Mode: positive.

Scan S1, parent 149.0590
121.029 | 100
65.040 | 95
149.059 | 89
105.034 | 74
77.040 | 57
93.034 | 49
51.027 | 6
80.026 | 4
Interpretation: Ion formula C9H9O2+; adduct and structure open. (p = 1.00). tR 41 s.
Peaks:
  149.059 C9H9O2+ (precursor)
  121.029 C7H5O2+ (loss of C2H4)
  105.034 C7H5O+ (loss of C2H4O)
  93.034 C6H5O+ (loss of C3H4O)
  77.040 C6H5+ (loss of C3H4O2)
Possible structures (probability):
  39% 2-Hydroxyethyl benzoate, O=C(OCCO)c1ccccc1 as [M+H-H2O]+
  6% 2-phenyl-1,3-dioxolan-2-ol, OC1(c2ccccc2)OCCO1 as [M+H-H2O]+
  6% Vinyl benzoate, C=COC(=O)c1ccccc1 as [M+H]+
  4% Cinnamic acid, O=C(O)C=Cc1ccccc1 as [M+H]+
  45% not listed

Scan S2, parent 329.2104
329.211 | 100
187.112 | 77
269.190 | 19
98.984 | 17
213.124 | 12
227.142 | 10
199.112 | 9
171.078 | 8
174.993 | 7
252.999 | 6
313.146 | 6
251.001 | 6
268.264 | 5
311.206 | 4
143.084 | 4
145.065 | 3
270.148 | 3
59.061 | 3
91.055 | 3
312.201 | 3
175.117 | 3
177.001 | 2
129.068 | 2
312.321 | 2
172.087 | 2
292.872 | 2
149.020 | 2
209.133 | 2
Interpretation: Ion C21H29O3+, likely [M+H]+ of C21H28O3; structure open. Class: Prenol lipids. (p = 0.90). tR 84 s.
Peaks:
  329.211 C21H29O3+ (precursor)
  269.190 C19H25O+ (loss of C2H4O2)
  227.142 C16H19O+
  199.112 C14H15O+
  187.112 C13H15O+
  145.065 C10H9O+
Possible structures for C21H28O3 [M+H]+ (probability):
  46% methyl 7-oxodehydroabietate, COC(=O)C1(C)CCCC2(C)c3ccc(C(C)C)cc3C(=O)CC12
  11% COC(=O)C1(C)CCCC2(C)c3cc(O)c(C(C)C)cc3C=CC12
  8% C=C(C)c1cc(O)cc2c1CCC1C(C)(C(=O)OC)CCCC21C
  35% not listed

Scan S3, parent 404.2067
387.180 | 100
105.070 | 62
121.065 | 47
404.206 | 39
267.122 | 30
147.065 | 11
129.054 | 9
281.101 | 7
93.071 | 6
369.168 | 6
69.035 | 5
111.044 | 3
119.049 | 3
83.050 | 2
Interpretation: Ion C22H30NO6+, likely [M+NH4]+ of C22H26O6; structure open. (p = 0.99). tR 29 s.
Peaks:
  404.206 C22H30NO6+ (precursor)
  387.180 C22H27O6+ (loss of NH3)
  369.168 C22H25O5+ (loss of H2O + NH3)
  281.101 C14H17O6+
  267.122 C14H19O5+
  147.065 C6H11O4+
  129.054 C6H9O3+
  121.065 C8H9O+
  105.070 C8H9+
  93.071 C7H9+
Possible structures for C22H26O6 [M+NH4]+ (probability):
  47% Cc1ccc(C2OC3COC(c4ccc(C)cc4)OC3C(C(O)CO)O2)cc1
  6% Cc1cccc(C2OC3COC(c4cccc(C)c4)OC3C(C(O)CO)O2)c1
  5% Cc1ccccc1C1OC2COC(c3ccccc3C)OC2C(C(O)CO)O1
  4% Cc1ccc(C2OCC(C3OC(c4ccc(C)cc4)OC3C(O)CO)O2)cc1
  38% not listed

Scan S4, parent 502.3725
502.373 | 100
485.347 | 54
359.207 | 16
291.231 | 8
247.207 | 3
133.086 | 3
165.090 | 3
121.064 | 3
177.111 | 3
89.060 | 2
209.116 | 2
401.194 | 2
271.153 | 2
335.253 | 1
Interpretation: Ion C27H52NO7+, likely [M+NH4]+ of C27H48O7; structure open. Class: Benzene and substituted derivatives. (p = 0.90). tR 87 s.
Peaks:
  502.373 C27H52NO7+ (precursor)
  485.347 C27H49O7+ (loss of NH3)
  359.207 C18H31O7+
  247.207 C17H27O+
  209.116 C12H17O3+
  165.090 C10H13O2+
  121.064 C8H9O+
Possible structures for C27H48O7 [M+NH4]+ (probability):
  13% CCCCCCC(C)(C)c1ccc(OCCOCCOCCOCCOCCOCCO)cc1
  12% CCCCCCCCCc1ccc(OCCOCCOCCOCCOCCOCCO)cc1
  75% not listed

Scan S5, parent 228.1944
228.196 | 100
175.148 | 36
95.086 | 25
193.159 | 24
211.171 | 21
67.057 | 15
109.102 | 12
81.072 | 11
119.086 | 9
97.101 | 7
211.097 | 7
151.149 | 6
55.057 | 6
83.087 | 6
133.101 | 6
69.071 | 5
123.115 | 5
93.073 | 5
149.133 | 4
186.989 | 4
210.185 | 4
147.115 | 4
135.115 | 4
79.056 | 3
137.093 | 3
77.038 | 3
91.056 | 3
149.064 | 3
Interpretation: Formula only (level 4): ion C13H26NO2+; adduct uncertain. tR 33 s.
Peaks:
  228.196 C13H26NO2+ (precursor)
  211.171 C13H23O2+ (loss of NH3)
  210.185 C13H24NO+ (loss of H2O)
  193.159 C13H21O+ (loss of H2O + NH3)
  175.148 C13H19+ (loss of 2 H2O + NH3)
  151.149 C11H19+ (loss of C2H7NO2)
  149.133 C11H17+ (loss of C2H9NO2)
  133.101 C10H13+ (loss of C3H13NO2)
  119.086 C9H11+
  109.102 C8H13+
  97.101 C7H13+
  95.086 C7H11+
  91.056 C7H7+
  83.087 C6H11+
  77.038 C6H5+
  69.071 C5H9+

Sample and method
Sample: method: QTOF positive mode; run type: standard; material: lipid standards
Study: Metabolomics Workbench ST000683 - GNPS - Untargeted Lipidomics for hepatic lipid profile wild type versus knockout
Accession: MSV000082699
